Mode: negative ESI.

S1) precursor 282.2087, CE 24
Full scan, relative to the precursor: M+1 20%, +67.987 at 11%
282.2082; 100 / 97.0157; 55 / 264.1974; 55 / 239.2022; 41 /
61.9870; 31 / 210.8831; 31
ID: Ion formula probably C16H28NO3-. (p = 0.68). RT 13.7 min.
Assigned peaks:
  239.2022: C15H27O2- (HNCO lost)
  264.1974: C16H26NO2- (H2O lost)
  282.2082: C16H28NO3- (precursor)

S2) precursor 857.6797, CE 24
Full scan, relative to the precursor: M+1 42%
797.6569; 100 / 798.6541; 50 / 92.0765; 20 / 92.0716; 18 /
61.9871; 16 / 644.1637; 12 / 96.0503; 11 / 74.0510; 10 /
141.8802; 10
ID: Ion formula C48H94N2O8P-; adduct and structure open. Class: Sphingolipids. (p = 0.98). RT 13.8 min.
Assigned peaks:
  92.0716: C3H10NO2-
  797.6569: C46H90N2O6P- (C2H4O2 lost)

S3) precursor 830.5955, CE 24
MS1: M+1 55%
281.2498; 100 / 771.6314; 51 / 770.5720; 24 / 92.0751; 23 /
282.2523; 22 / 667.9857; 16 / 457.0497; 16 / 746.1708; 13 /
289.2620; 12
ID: Head-group and chain ions give phosphatidylcholine: PC 18:1_18:1, C44H84NO8P, [M+HCOO]-. RT 13.8 min.
Assigned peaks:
  281.2498: C18H33O2-
  770.5720: C43H81NO8P- (C2H4O2 lost)

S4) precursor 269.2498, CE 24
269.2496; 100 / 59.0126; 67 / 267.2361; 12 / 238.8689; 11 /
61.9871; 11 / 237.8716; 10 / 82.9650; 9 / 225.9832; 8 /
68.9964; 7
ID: Ion formula C17H33O2-; adduct and structure open. (p = 0.97). RT 13.8 min.
Assigned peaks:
  59.0126: C2H3O2-
  269.2496: C17H33O2- (precursor)

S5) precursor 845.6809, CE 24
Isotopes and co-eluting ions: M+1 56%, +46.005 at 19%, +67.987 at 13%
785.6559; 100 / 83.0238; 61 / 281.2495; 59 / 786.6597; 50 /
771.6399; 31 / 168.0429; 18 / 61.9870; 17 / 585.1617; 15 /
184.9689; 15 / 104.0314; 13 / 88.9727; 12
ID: Lipid: SM 41:1;O2 (C46H93N2O6P, [M+HCOO]-). Only the total of carbons and double bonds is known. RT 13.9 min.
Assigned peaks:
  83.0238: C3H3N2O-
  168.0429: C4H11NO4P-
  281.2495: C18H33O2-
  771.6399: C44H88N2O6P- (C3H6O2 lost)
  785.6559: C45H90N2O6P- (C2H4O2 lost)

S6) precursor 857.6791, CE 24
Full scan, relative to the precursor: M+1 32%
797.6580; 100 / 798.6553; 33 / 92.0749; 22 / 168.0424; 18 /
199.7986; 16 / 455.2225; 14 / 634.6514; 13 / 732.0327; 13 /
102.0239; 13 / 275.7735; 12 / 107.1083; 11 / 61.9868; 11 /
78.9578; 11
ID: SM 42:2;O2, C47H93N2O6P, [M+HCOO]-; sphingomyelin by its class-specific fragments. Sum composition; the individual chains are not resolved. RT 14.0 min.
Assigned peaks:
  78.9578: O3P-
  168.0424: C4H11NO4P-
  634.6514: C42H84NO2-
  797.6580: C46H90N2O6P- (C2H4O2 lost)

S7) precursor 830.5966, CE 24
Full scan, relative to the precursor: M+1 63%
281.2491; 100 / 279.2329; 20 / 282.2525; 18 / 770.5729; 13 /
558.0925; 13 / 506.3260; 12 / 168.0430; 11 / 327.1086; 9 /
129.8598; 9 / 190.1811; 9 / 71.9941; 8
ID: Head-group and chain ions give phosphatidylcholine: PC 18:1_18:1, C44H84NO8P, [M+HCOO]-. Chain lengths come from the fragments; sn-positions and double-bond positions are open. RT 14.0 min.
Assigned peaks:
  168.0430: C4H11NO4P-
  190.1811: C10H24NO2-
  279.2329: C18H31O2-
  281.2491: C18H33O2-
  506.3260: C25H49NO7P-
  770.5729: C43H81NO8P- (C2H4O2 lost)

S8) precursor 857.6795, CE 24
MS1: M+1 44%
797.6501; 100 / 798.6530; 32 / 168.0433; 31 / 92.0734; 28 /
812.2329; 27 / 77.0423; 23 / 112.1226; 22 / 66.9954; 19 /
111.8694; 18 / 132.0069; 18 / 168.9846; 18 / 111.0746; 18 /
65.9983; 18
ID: [M+HCOO]- of SM 42:2;O2, C47H93N2O6P (rule-based lipid annotation). RT 14.2 min.
Assigned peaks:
  65.9983: C3NO-
  92.0734: C3H10NO2-
  168.0433: C4H11NO4P-

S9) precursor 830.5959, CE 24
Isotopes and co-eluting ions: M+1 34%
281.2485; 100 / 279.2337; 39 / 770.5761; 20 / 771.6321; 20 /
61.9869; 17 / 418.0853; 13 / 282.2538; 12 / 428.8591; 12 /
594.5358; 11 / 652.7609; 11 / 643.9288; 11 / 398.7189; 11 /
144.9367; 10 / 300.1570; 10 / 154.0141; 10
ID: Fragments are those of a phosphatidylcholine. Mass fits PC 18:1_18:1, C44H84NO8P, as [M+HCOO]-. Double-bond positions are not determined. RT 14.2 min.
Assigned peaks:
  154.0141: C6H4NO4-
  279.2337: C18H31O2-
  281.2485: C18H33O2-
  300.1570: C11H27NO6P-
  770.5761: C43H81NO8P- (C2H4O2 lost)

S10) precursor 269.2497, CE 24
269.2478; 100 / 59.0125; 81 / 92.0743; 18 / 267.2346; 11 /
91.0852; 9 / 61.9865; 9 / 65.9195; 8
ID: Ion formula C17H33O2-; adduct and structure open. (p = 0.99). RT 14.2 min.
Assigned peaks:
  59.0125: C2H3O2-
  269.2478: C17H33O2- (precursor)

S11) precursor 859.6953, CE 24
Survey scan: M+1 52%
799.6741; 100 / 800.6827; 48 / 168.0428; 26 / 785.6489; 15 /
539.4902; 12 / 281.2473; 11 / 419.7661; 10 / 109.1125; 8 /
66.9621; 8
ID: SM 42:1;O2, C47H95N2O6P, [M+HCOO]-; sphingomyelin by its class-specific fragments. Sum composition; the individual chains are not resolved. RT 14.4 min.
Assigned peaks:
  168.0428: C4H11NO4P-
  281.2473: C18H33O2-
  799.6741: C46H92N2O6P- (C2H4O2 lost)

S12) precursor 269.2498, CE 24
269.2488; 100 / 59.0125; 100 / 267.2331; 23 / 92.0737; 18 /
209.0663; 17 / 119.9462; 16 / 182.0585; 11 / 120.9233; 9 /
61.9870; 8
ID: Likely formula C17H34O2 ([M-H]-, ion C17H33O2-). (p = 0.95). RT 14.5 min.
Assigned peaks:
  59.0125: C2H3O2-
  269.2488: C17H33O2- (precursor)

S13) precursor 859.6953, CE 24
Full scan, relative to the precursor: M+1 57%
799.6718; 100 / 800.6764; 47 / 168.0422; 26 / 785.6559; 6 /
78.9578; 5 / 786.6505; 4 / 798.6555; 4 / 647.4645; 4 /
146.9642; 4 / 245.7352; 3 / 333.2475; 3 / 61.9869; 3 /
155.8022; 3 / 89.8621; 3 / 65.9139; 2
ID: Lipid: SM 42:1;O2 (C47H95N2O6P, [M+HCOO]-). Only the total of carbons and double bonds is known. RT 14.6 min.
Assigned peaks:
  78.9578: O3P-
  168.0422: C4H11NO4P-
  785.6559: C45H90N2O6P- (C3H6O2 lost)
  799.6718: C46H92N2O6P- (C2H4O2 lost)

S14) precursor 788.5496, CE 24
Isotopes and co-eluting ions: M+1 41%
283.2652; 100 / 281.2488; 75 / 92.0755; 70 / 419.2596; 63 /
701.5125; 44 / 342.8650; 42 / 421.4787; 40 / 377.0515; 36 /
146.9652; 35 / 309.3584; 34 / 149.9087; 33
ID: Fragments are those of a phosphatidylserine. Mass fits PS 18:0_18:1, C42H80NO10P, as [M-H]-. Chain lengths come from the fragments; sn-positions and double-bond positions are open. RT 14.7 min.
Assigned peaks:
  281.2488: C18H33O2-
  283.2652: C18H35O2-
  421.4787: C30H61-
  701.5125: C39H74O8P- (C3H5NO2 lost)

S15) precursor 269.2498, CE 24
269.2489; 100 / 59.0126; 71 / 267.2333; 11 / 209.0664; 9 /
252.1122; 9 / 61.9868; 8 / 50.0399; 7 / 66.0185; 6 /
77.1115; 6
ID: Ion formula C17H33O2-; adduct and structure open. Class: Fatty Acyls. (p = 0.99). RT 14.8 min.
Assigned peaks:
  59.0126: C2H3O2-
  269.2489: C17H33O2- (precursor)

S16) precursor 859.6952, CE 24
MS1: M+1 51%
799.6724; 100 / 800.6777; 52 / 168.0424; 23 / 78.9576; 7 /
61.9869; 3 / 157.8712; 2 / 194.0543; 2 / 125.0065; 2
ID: Level 3: SM 42:1;O2 | C47H95N2O6P | [M+HCOO]-. RT 15.0 min.
Assigned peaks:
  168.0424: C4H11NO4P-
  799.6724: C46H92N2O6P- (C2H4O2 lost)

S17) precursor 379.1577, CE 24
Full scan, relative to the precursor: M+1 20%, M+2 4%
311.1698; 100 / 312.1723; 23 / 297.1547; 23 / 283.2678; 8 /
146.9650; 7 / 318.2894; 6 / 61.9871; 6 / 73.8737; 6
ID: Unassigned. RT 15.1 min.

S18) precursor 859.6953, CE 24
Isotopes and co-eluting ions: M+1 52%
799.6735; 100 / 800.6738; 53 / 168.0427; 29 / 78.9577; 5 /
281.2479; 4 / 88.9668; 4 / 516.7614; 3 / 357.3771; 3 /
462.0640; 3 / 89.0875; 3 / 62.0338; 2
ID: Fragments are those of a sphingomyelin. Mass fits SM 42:1;O2, C47H95N2O6P, as [M+HCOO]-. Sum composition; the individual chains are not resolved. RT 15.2 min.
Assigned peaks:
  78.9577: O3P-
  168.0427: C4H11NO4P-
  281.2479: C18H33O2-
  799.6735: C46H92N2O6P- (C2H4O2 lost)

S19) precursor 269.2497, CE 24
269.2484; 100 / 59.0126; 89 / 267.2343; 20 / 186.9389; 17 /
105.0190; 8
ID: Likely formula C17H34O2 ([M-H]-, ion C17H33O2-). (p = 0.96). RT 16.4 min.
Assigned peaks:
  59.0126: C2H3O2-
  269.2484: C17H33O2- (precursor)
Candidates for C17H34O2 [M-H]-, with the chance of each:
  17-hydroxyheptadecanal, O=CCCCCCCCCCCCCCCCCO, p=11%
  heptadec-4-ene-1,2-diol, CCCCCCCCCCCCC=CCC(O)CO, p=6%
  something else, p=83%

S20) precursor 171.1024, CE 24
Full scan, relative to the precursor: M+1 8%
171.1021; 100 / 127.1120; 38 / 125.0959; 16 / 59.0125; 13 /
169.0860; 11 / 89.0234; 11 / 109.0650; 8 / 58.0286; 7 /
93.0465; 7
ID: Ion formula probably C9H15O3-. (p = 0.77). RT 16.4 min.
Assigned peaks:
  59.0125: C2H3O2- (C7H12O lost)
  89.0234: C3H5O3- (C6H10 lost)
  109.0650: C7H9O- (C2H6O2 lost)
  125.0959: C8H13O- (CH2O2 lost)
  127.1120: C8H15O- (CO2 lost)
  171.1021: C9H15O3- (precursor)

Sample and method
Organism: Homo sapiens
Mass spectrometer: Thermo Q Exactive Orbitrap
Material: cultured cells
Genotype: IFITM3 overexpression
Strain: K562
Run details: chromatography: Reversed phase; ACQUITY UPLC HSS T3 (150 x 2.1mm,1.8um); group: K562 Oe-IFITM3
Study: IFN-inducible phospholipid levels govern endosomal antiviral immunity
